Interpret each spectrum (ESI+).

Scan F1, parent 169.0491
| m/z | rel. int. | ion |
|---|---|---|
| 97.0303 | 4 |  |
| 107.0857 | 7 |  |
| 109.0275 | 21 | C6H5O2+ (C2H4O2 lost) |
| 109.0647 | 9 |  |
| 111.0078 | 31 | C5H3O3+ (C3H6O lost) |
| 111.0449 | 8 | C6H7O2+ (C2H2O2 lost) |
| 111.0833 | 6 |  |
| 113.9647 | 5 |  |
| 123.0771 | 6 |  |
| 125.0944 | 7 |  |
| 126.0305 | 15 |  |
| 127.0041 | 5 |  |
| 127.0356 | 6 |  |
| 134.9393 | 5 |  |
| 138.0260 | 4 |  |
| 139.0064 | 5 |  |
| 139.0335 | 4 |  |
| 140.0473 | 5 |  |
| 141.0536 | 100 | C7H9O3+ (CO lost) |
| 142.0560 | 11 |  |
| 149.0270 | 6 |  |
| 149.0595 | 5 |  |
| 151.0441 | 5 |  |
| 151.0762 | 11 |  |
| 154.0230 | 5 |  |
| 167.0709 | 8 |  |
| 167.1459 | 5 |  |
| 169.0485 | 84 | precursor |
Annotation: The ion is C8H9O4+. RT 120 s.
Ranked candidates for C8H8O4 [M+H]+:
- 0.07 2,6-Dimethoxyquinone, COC1=CC(=O)C=C(OC)C1=O
- 0.05 (4-methoxy-6-oxocyclohexa-1,3-dien-1-yl) formate, COC1=CC=C(OC=O)C(=O)C1
- 0.05 (2-hydroxy-4-methoxyphenyl) formate, COc1ccc(OC=O)c(O)c1
- 0.83 not listed

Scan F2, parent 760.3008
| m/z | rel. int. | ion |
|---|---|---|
| 144.0510 | 4 |  |
| 146.0641 | 4 |  |
| 159.0796 | 4 |  |
| 167.0700 | 12 | C9H11O3+ |
| 168.0727 | 5 |  |
| 173.0565 | 10 |  |
| 174.0593 | 5 |  |
| 180.0885 | 4 |  |
| 190.0607 | 14 |  |
| 203.0711 | 7 | C12H11O3+ |
| 205.0845 | 23 | C12H13O3+ |
| 206.0878 | 9 |  |
| 217.0836 | 16 | C13H13O3+ |
| 218.0860 | 4 |  |
| 235.0959 | 14 | C13H15O4+ |
| 265.1065 | 100 | C14H17O5+ |
| 266.1100 | 17 |  |
| 267.1132 | 4 |  |
| 271.0935 | 4 |  |
| 321.0995 | 4 |  |
| 330.1096 | 8 | C21H16NO3+ |
| 369.1190 | 5 |  |
| 383.1464 | 5 | C22H23O6+ |
| 401.1598 | 32 |  |
| 402.1592 | 5 | C14H28NO12+ |
| 403.1604 | 4 |  |
| 419.1725 | 22 |  |
| 420.1727 | 8 | C14H30NO13+ |
Annotation: The ion is C34H50NO18+. Likely class: Lignan glycosides. RT 159 s.

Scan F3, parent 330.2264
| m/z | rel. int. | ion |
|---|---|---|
| 91.0505 | 4 |  |
| 97.0647 | 5 | C6H9O+ |
| 98.0690 | 4 |  |
| 105.0330 | 36 | C7H5O+ |
| 106.0308 | 4 |  |
| 109.1040 | 4 |  |
| 125.0576 | 4 |  |
| 127.1117 | 4 |  |
| 135.0779 | 4 |  |
| 149.0587 | 100 | C9H9O2+ |
| 150.0636 | 6 |  |
| 163.1163 | 4 |  |
| 167.0776 | 4 |  |
| 176.1312 | 5 |  |
| 181.1193 | 6 | C11H17O2+ |
| 194.0866 | 4 |  |
| 195.1377 | 4 |  |
| 197.1195 | 6 |  |
| 209.1164 | 54 |  |
| 210.1170 | 11 |  |
| 235.1701 | 6 | C15H23O2+ (C2H9NO3 lost) |
| 257.1135 | 4 |  |
| 259.1674 | 4 |  |
| 277.1782 | 22 | C17H25O3+ (2 H2O + NH3 lost) |
| 279.0510 | 4 |  |
| 290.1724 | 4 |  |
| 295.1879 | 92 | C17H27O4+ (H2O + NH3 lost) |
| 296.1958 | 15 |  |
Annotation: Likely formula C17H28O5 ([M+NH4]+, ion C17H32NO5+). RT 228 s.

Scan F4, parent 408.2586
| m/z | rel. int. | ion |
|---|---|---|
| 115.0506 | 7 |  |
| 121.0990 | 8 | C9H13+ |
| 131.0861 | 8 | C10H11+ |
| 169.1207 | 8 | C10H17O2+ |
| 175.0906 | 8 |  |
| 193.0656 | 8 | C14H9O+ |
| 194.1172 | 7 | C11H16NO2+ |
| 203.1238 | 13 |  |
| 209.1207 | 11 |  |
| 213.1064 | 8 |  |
| 217.1450 | 15 |  |
| 222.0044 | 8 |  |
| 225.1078 | 10 |  |
| 229.0985 | 10 |  |
| 231.1233 | 12 | C11H19O5+ |
| 237.1209 | 8 |  |
| 245.1396 | 14 | C12H21O5+ |
| 246.1404 | 8 |  |
| 263.1601 | 8 | C16H23O3+ |
| 269.1355 | 11 |  |
| 277.2176 | 7 | C18H29O2+ |
| 311.1568 | 7 |  |
| 355.2074 | 28 | C19H31O6+ (2 H2O + NH3 lost) |
| 373.2195 | 100 | C19H33O7+ (H2O + NH3 lost) |
| 374.2245 | 30 |  |
| 375.2207 | 10 |  |
| 391.2266 | 9 | C19H35O8+ (NH3 lost) |
| 405.7035 | 8 |  |
Annotation: The ion is C19H38NO8+. This ion alone may not settle the call. RT 233 s.

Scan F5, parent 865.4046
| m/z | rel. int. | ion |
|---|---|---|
| 109.0677 | 6 |  |
| 111.0419 | 10 | C6H7O2+ |
| 121.0683 | 6 |  |
| 125.0567 | 7 |  |
| 125.0973 | 6 | C8H13O+ |
| 137.0607 | 6 | C8H9O2+ |
| 155.0687 | 45 | C8H11O3+ |
| 156.0710 | 7 |  |
| 173.0800 | 13 | C8H13O4+ |
| 193.1267 | 6 |  |
| 217.0990 | 10 | C17H13+ |
| 289.1742 | 8 |  |
| 297.1908 | 6 | C13H29O7+ |
| 316.3177 | 8 |  |
| 346.1483 | 6 |  |
| 358.1988 | 6 |  |
| 359.1966 | 6 | C25H27O2+ |
| 499.2950 | 6 |  |
| 523.2130 | 9 | C26H35O11+ |
| 525.2751 | 6 |  |
| 552.2737 | 6 |  |
| 651.2556 | 8 |  |
| 704.3793 | 8 |  |
| 747.2999 | 6 | C34H51O18+ |
| 785.3435 | 7 | C34H57O20+ (C6H8 lost) |
| 847.1660 | 6 |  |
| 863.5169 | 9 |  |
| 865.4064 | 100 | precursor |
Annotation: The ion is C40H65O20+. This ion alone may not settle the call. RT 317 s.

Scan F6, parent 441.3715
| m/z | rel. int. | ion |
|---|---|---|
| 105.0708 | 23 | C8H9+ |
| 109.1017 | 34 | C8H13+ |
| 111.0785 | 19 | C7H11O+ |
| 121.1001 | 15 | C9H13+ |
| 123.1121 | 16 |  |
| 133.0997 | 17 | C10H13+ |
| 135.1173 | 20 | C10H15+ |
| 141.1081 | 11 |  |
| 147.1169 | 20 | C11H15+ |
| 161.1301 | 16 | C12H17+ |
| 171.1174 | 16 | C13H15+ |
| 191.1096 | 14 |  |
| 191.1788 | 15 | C14H23+ |
| 201.1010 | 13 |  |
| 213.1594 | 19 |  |
| 217.1612 | 16 |  |
| 217.1930 | 23 | C16H25+ |
| 219.1722 | 11 | C15H23O+ |
| 219.2044 | 17 |  |
| 231.2067 | 20 | C17H27+ |
| 249.1781 | 14 |  |
| 269.2248 | 16 | C20H29+ |
| 271.2389 | 13 | C20H31+ |
| 405.3517 | 41 | C30H45+ (2 H2O lost) |
| 423.3598 | 100 | C30H47O+ (H2O lost) |
| 424.3601 | 28 |  |
| 439.3521 | 17 |  |
| 441.3711 | 53 | precursor |
Annotation: The ion is C30H49O2+. RT 457 s.
Ranked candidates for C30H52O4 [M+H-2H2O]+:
- 0.30 Protopanaxatriol, CC(C)=CCCC(C)(O)C1CCC2(C)C1C(O)CC1C3(C)CCC(O)C(C)(C)C3C(O)CC12C
- 0.70 not listed

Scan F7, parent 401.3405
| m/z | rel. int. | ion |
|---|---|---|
| 95.0868 | 2 | C7H11+ |
| 105.0697 | 7 | C8H9+ |
| 107.0486 | 3 | C7H7O+ |
| 107.0835 | 2 | C8H11+ |
| 119.0836 | 2 | C9H11+ |
| 131.0828 | 2 |  |
| 141.0676 | 2 | C11H9+ |
| 147.0806 | 2 | C10H11O+ |
| 150.1537 | 2 |  |
| 158.0707 | 2 |  |
| 162.0979 | 2 |  |
| 165.1623 | 2 | C12H21+ |
| 172.0938 | 2 |  |
| 177.0214 | 2 |  |
| 213.1251 | 2 | C15H17O+ |
| 213.1570 | 2 |  |
| 223.1524 | 2 |  |
| 229.1615 | 3 |  |
| 233.1605 | 2 |  |
| 239.1701 | 2 |  |
| 271.2091 | 2 |  |
| 291.2677 | 17 | C20H35O+ |
| 292.2695 | 3 |  |
| 365.3190 | 3 | C27H41+ (2 H2O lost) |
| 383.3338 | 7 |  |
| 384.3334 | 4 |  |
| 399.3100 | 3 |  |
| 401.3410 | 100 | precursor |
Annotation: The ion is C27H45O2+. RT 489 s.
Ranked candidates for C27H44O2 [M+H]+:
- 0.30 alfacalcidol, C=C1C(=CC=C2CCCC3(C)C2CCC3C(C)CCCC(C)C)CC(O)CC1O
- 0.09 Cholesta-5,7-diene-1,3-diol, CC(C)CCCC(C)C1CCC2C3=CC=C4CC(O)CC(O)C4(C)C3CCC21C
- 0.06 cholesta-5,7-dien-3beta,4beta-diol, CC(C)CCCC(C)C1CCC2C3=CC=C4C(O)C(O)CCC4(C)C3CCC21C
- 0.55 not listed

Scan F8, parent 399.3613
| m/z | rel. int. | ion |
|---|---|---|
| 93.0591 | 10 |  |
| 95.0864 | 15 | C7H11+ |
| 104.0665 | 10 |  |
| 105.0687 | 16 | C8H9+ |
| 131.0852 | 33 | C10H11+ |
| 135.1163 | 13 | C10H15+ |
| 136.1182 | 9 |  |
| 141.1123 | 9 |  |
| 142.0751 | 9 |  |
| 145.1016 | 9 | C11H13+ |
| 151.1470 | 11 | C11H19+ |
| 159.1154 | 25 | C12H15+ |
| 161.1296 | 19 |  |
| 173.1293 | 20 |  |
| 177.1261 | 15 | C12H17O+ |
| 187.1588 | 15 |  |
| 199.1491 | 13 | C15H19+ |
| 201.0587 | 9 |  |
| 201.1638 | 14 | C15H21+ |
| 213.1622 | 23 | C16H21+ |
| 219.2087 | 10 | C16H27+ |
| 231.1774 | 10 |  |
| 241.1961 | 14 | C18H25+ |
| 273.2168 | 11 | C19H29O+ |
| 322.2589 | 11 |  |
| 381.3519 | 88 | C28H45+ (H2O lost) |
| 382.3512 | 29 |  |
| 399.3615 | 100 | precursor |
Annotation: The ion is C28H47O+. RT 491 s.
Ranked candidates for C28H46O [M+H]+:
- 0.07 C=CC(C)CCCC(C)C1CCC2C3CC=C4CC(O)CCC4(C)C3CCC12C
- 0.06 ergosta-5,7-dien-3betabeta-ol, CC(C)C(C)CCC(C)C1CCC2C3=CC=C4CC(O)CCC4(C)C3CCC21C
- 0.05 Brassicasterol, CC(C)C(C)C=CC(C)C1CCC2C3CC=C4CC(O)CCC4(C)C3CCC12C
- 0.82 not listed

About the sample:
Organism or sample type: Homo sapiens
Acquired on: maXis
Study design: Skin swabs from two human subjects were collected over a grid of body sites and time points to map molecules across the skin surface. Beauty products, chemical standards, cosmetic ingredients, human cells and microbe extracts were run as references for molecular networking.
Material: skin swab
Dataset: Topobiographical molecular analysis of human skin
